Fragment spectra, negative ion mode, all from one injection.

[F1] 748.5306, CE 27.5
**> 60 %** 327.2331; 283.2427 [C21H31-]
**25–60 %** 438.2992 [C21H45NO6P-]
**5–25 %** 420.2906 [C21H43NO5P-]; 229.1964 [C17H25-]; 59.0137 [C2H3O2-]; 91.9727; 91.9784; 748.5251 [C43H75NO7P- precursor]
**≤ 5 %** 199.8794; 52.0327
Call: Composition C43H75NO7P-; not identified further. Estimated probability 1.00. RT = 603 s

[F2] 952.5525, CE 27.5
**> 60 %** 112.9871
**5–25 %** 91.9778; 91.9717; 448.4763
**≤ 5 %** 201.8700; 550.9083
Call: No confident match or formula. RT = 612 s

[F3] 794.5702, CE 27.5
**> 60 %** 331.2647 [C22H35O2-]; 91.9760
**25–60 %** 255.2338 [C16H31O2-]
**5–25 %** 305.2501 [C20H33O2-]; 303.2343 [C20H31O2-]; 154.8056; 74.0573
Call: C45H81NO8P-; most likely C45H82NO8P as [M-H]-. No structure assigned. Estimated probability 0.97. RT = 619 s.
Chance of each structure for C45H82NO8P [M-H]-: PE-NMe2(22:4(7Z,10Z,13Z,16Z)/16:0), CCCCCC=CCC=CCC=CCC=CCCCCCC(=O)OCC(COP(=O)(O)OCCN(C)C)OC(=O)CCCCCCCCCCCCCCC: 0.14; PE-NMe2(16:0/22:4(7Z,10Z,13Z,16Z)), CCCCCC=CCC=CCC=CCC=CCCCCCC(=O)OC(COC(=O)CCCCCCCCCCCCCCC)COP(=O)(O)OCCN(C)C: 0.14; PE-NMe2(18:1(11Z)/20:3(8Z,11Z,14Z)), CCCCCC=CCC=CCC=CCCCCCCC(=O)OC(COC(=O)CCCCCCCCCC=CCCCCCC)COP(=O)(O)OCCN(C)C: 0.04; PE-NMe2(20:3(8Z,11Z,14Z)/18:1(9Z)), CCCCCC=CCC=CCC=CCCCCCCC(=O)OCC(COP(=O)(O)OCCN(C)C)OC(=O)CCCCCCCC=CCCCCCCCC: 0.04; none of these: 0.64

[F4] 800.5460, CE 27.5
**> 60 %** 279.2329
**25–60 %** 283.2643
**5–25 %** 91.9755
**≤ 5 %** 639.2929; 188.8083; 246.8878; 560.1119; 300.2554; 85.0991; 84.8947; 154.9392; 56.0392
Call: Not annotated. RT = 644 s

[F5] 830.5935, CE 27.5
**> 60 %** 307.2642 [C20H35O2-]; 281.2487 [C18H33O2-]
**25–60 %** 279.2330 [C18H31O2-]; 255.2334 [C16H31O2-]
**5–25 %** 283.2639 [C18H35O2-]; 770.5717 [C43H81NO8P- (C2H4O2 lost)]; 168.0437 [C4H11NO4P-]
**≤ 5 %** 224.0700 [C7H15NO5P-]; 480.3109; 506.3264; 91.9729; 91.9787
Call: phosphatidylcholine; PC 36:2; C44H84NO8P; [M+HCOO]-. RT = 661 s

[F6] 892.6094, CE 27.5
**> 60 %** 297.2798 [C19H37O2-]; 327.2333
**25–60 %** 283.2415
**5–25 %** 91.9743; 522.3558 [C26H53NO7P-]; 224.0703 [C7H15NO5P-]; 832.5921 [C48H83NO8P- (C2H4O2 lost)]; 278.9753; 218.0130; 712.5604
Call: Fragments are those of a phosphatidylcholine. Mass fits PC 19:0_22:6, C49H86NO8P, as [M+HCOO]-. RT = 693 s

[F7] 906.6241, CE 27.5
**> 60 %** 355.2641; 91.9742; 283.2648 [C18H35O2-]
**5–25 %** 846.5984 [C49H85NO8P- (C2H4O2 lost)]; 228.1465; 89.9785
Call: Lipid: PC 18:0_24:6 (C50H88NO8P, [M+HCOO]-). Chain lengths come from the fragments; sn-positions and double-bond positions are open. RT = 705 s

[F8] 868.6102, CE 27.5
**> 60 %** 303.2325 [C20H31O2-]
**25–60 %** 297.2814 [C19H37O2-]; 91.9741
**5–25 %** 91.9794; 514.4760; 782.5854; 246.1852; 621.7552; 508.5682; 637.0526; 553.8309; 349.1416 [C15H26O7P-]; 442.9673; 652.6486
Call: Composition C48H87NO10P-; not identified further. Estimated probability 0.97. RT = 744 s

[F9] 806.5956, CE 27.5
**> 60 %** 255.2332 [C16H31O2-]; 283.2641 [C18H35O2-]
**5–25 %** 91.9758; 168.0444 [C4H11NO4P-]; 283.2937; 746.5740 [C41H81NO8P- (C2H4O2 lost)]
**≤ 5 %** 710.4021; 410.6652; 146.1650; 140.0943; 249.0542; 122.9463; 224.8222; 65.9416
Call: [M+HCOO]- of PC 16:0_18:0, C42H84NO8P (rule-based lipid annotation). RT = 758 s

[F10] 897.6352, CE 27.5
**> 60 %** 112.9868 [C2H2NaO4-]; 91.9754
**5–25 %** 767.6821; 635.7499; 565.9398; 193.9052; 311.1436; 486.7885; 554.2433; 441.1419
Call: Composition C47H91N2NaO10P-; not identified further. This ion alone may not settle the call. Estimated probability 0.90. RT = 763 s

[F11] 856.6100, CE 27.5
**> 60 %** 305.2485 [C20H33O2-]
**25–60 %** 283.2638 [C18H35O2-]
**5–25 %** 91.9754; 168.0448; 660.2630
**≤ 5 %** 257.9050; 428.4862; 154.1244 [C9H16NO-]; 73.9478; 186.0744; 85.9278; 314.9455
Call: Composition C47H87NO10P-; not identified further. Class: Glycerophospholipids. Estimated probability 0.99. RT = 767 s

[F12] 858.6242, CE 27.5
**> 60 %** 307.2646 [C20H35O2-]
**25–60 %** 279.2333 [C18H31O2-]; 281.2484 [C18H33O2-]; 283.2646 [C18H35O2-]; 798.6379; 91.9739
**5–25 %** 311.2951 [C20H39O2-]; 168.0441 [C4H11NO4P-]; 309.2805 [C20H37O2-]; 797.6459; 335.2968 [C22H39O2-]; 169.0482; 516.9813; 303.8658; 373.1570 [C21H26O4P-]
**≤ 5 %** 85.1015 [C6H13-]; 231.9290; 167.8768
Call: Lipid PC 38:2 (C46H88NO8P, [M+HCOO]-); chains and positions are not fixed. Estimated probability 0.91. RT = 789 s

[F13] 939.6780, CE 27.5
**> 60 %** 127.0027 [C3H4NaO4-]
**25–60 %** 91.9747
**5–25 %** 797.6561; 597.3240 [C29H51NaO9P-]; 144.9670 [C2H3NaO4P-]; 300.2102; 502.2645; 165.1989; 154.1953
Call: Composition C50H97N2NaO10P-; not identified further. This ion alone may not settle the call. Estimated probability 0.95. RT = 895 s

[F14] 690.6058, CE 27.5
**> 60 %** 91.9767
**25–60 %** 137.0690; 644.5995 [C42H78NO3- (CH2O2 lost)]
**5–25 %** 464.9847; 256.7198; 236.7641; 416.7674
Call: Composition C43H80NO5-; not identified further. This ion alone may not settle the call. Estimated probability 0.91. RT = 919 s

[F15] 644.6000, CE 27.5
**> 60 %** 388.3586 [C26H46NO-]; 390.3747 [C26H48NO-]; 91.9751
**25–60 %** 644.6011 [C42H78NO3- precursor]; 237.2233 [C16H29O-]; 235.2082 [C16H27O-]; 614.5890 [C41H76NO2- (CH2O lost)]
**5–25 %** 366.9138; 363.3276 [C24H43O2-]; 613.1629; 193.9263; 303.8741; 185.7841; 263.2388 [C18H31O-]; 198.8116
Call: Lipid Cer 42:3;O2 (C42H79NO3, [M-H]-); chains and positions are not fixed. Estimated probability 0.93. RT = 919 s

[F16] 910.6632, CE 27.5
**> 60 %** 112.9871 [C2F3O2-]
**25–60 %** 91.9736
**5–25 %** 640.6356; 540.4645; 766.4330; 71.9764
Call: Lipid HexCer 41:1;O2 (C47H91NO8, [M+CF3COO]-); chains and positions are not fixed. This ion alone may not settle the call. Estimated probability 0.91. RT = 974 s

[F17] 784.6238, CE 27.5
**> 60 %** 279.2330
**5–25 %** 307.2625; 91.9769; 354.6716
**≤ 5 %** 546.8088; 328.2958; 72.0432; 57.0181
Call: Not annotated. RT = 1015 s

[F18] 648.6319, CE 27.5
**> 60 %** 390.3744 [C26H48NO-]; 648.6279 [C42H82NO3- precursor]
**25–60 %** 91.9762; 616.6063 [C41H78NO2- (CH4O lost)]
**5–25 %** 600.6160; 239.2387 [C16H31O-]; 406.3723 [C26H48NO2-]; 347.3328 [C24H43O-]; 364.3578 [C24H46NO-]; 583.4649; 374.9978; 384.1287; 248.1292; 107.0146; 140.0375; 250.9518; 466.0161; 223.1173
Call: C42H82NO3-; most likely C42H83NO3 as [M-H]-. No structure assigned. Class: Sphingolipids. Estimated probability 0.94. RT = 1022 s

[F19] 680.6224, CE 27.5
**> 60 %** 634.6142 [C41H80NO3- (CH2O2 lost)]
**25–60 %** 378.3745 [C25H48NO-]
**5–25 %** 263.2374 [C18H31O-]; 91.9722; 91.9783; 237.2235 [C16H29O-]; 604.5983; 583.1813; 154.0001; 394.3684 [C25H48NO2-]; 326.1123; 353.3398; 164.9659; 268.0809
Call: Composition C42H82NO5-; not identified further. Class: Sphingolipids. Estimated probability 1.00. RT = 1049 s

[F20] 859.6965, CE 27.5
**> 60 %** 799.6678 [C46H92N2O6P- (C2H4O2 lost)]
**25–60 %** 168.0443 [C4H11NO4P-]; 91.9771
**5–25 %** 462.3897; 308.0698; 94.8869; 786.6212; 142.8306; 78.9594 [O3P-]; 621.3253; 107.1047; 81.9491; 87.0247
Call: Composition C48H96N2O8P-; not identified further. Estimated probability 0.99. RT = 1054 s

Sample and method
Organism: Mus musculus
Instrument: Thermo Q Exactive Orbitrap
Study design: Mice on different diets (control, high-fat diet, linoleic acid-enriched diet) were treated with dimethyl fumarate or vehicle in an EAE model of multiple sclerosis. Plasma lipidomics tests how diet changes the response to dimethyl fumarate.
Medium: control diet
Material: blood plasma
Treatment: vehicle
This injection: diet: ctrl; sample source: Plasma
Study: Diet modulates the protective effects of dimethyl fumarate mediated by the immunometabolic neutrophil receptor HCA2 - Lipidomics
